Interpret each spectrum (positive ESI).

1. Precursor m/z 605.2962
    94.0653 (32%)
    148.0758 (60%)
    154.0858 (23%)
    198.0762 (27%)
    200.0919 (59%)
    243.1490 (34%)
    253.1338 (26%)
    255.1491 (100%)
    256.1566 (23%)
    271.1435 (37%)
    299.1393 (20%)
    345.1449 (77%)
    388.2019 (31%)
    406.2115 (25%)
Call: Peaks explained: 345.1449 C18H21N2O5+, 255.1491 C16H19N2O+, 200.0919 C9H14NO4+, 148.0758 C9H10NO+. Likely formula C33H40N4O7 ([M+H]+, ion C33H41N4O7+). Class: Tetrapyrroles and derivatives. (p = 0.95). Retention time: 3.7 min.

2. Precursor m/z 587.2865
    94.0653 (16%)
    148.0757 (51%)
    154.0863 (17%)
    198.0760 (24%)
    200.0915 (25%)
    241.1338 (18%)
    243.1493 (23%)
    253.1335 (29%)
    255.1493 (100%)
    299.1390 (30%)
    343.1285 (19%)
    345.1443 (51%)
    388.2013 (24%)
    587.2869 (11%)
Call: Likely formula C33H38N4O6 ([M+H]+, ion C33H39N4O6+). Class: Tetrapyrroles and derivatives. (p = 0.93). Retention time: 3.8 min.

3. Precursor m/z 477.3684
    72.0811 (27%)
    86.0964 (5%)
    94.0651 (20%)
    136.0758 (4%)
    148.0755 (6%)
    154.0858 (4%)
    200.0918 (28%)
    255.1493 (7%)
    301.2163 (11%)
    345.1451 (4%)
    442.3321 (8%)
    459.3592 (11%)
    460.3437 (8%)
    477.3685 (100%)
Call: Main product ions: 301.2163 C20H29O2+, 200.0918 C9H14NO4+, 94.0651 C6H8N+, 72.0811 C4H10N+. Likely formula C28H48N2O4 ([M+H]+, ion C28H49N2O4+). Class: Steroids and steroid derivatives. (p = 0.82). Retention time: 3.8 min.
Structure candidates for C28H48N2O4 [M+H]+, most likely first: 0.10 CC(CCC(=O)NCCCCN)C1CCC2C3C(O)CC4CC(O)CCC4(C)C3CC(=O)C12C (in silico); 0.08 CC(CCC(=O)NCCCCN)C1CCC2C3C(=O)C(O)C4CC(O)CCC4(C)C3CCC12C (in silico); 0.82 something else

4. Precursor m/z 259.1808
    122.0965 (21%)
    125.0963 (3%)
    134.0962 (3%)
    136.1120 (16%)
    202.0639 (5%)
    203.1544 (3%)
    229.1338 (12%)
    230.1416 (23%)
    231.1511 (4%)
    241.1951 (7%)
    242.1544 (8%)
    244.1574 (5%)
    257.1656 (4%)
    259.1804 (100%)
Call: Likely formula C16H22N2O ([M+H]+, ion C16H23N2O+). (p = 0.79). Retention time: 3.8 min.

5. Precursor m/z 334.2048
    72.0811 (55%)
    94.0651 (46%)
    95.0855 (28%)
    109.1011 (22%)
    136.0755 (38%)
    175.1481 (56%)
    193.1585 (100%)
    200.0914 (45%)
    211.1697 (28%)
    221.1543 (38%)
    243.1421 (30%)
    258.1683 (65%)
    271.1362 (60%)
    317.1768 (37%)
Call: The ion is C16H32NO4S+. (p = 0.98). Retention time: 3.8 min.

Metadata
Source given for the study: environmental samples
MS platform: Q Exactive
Study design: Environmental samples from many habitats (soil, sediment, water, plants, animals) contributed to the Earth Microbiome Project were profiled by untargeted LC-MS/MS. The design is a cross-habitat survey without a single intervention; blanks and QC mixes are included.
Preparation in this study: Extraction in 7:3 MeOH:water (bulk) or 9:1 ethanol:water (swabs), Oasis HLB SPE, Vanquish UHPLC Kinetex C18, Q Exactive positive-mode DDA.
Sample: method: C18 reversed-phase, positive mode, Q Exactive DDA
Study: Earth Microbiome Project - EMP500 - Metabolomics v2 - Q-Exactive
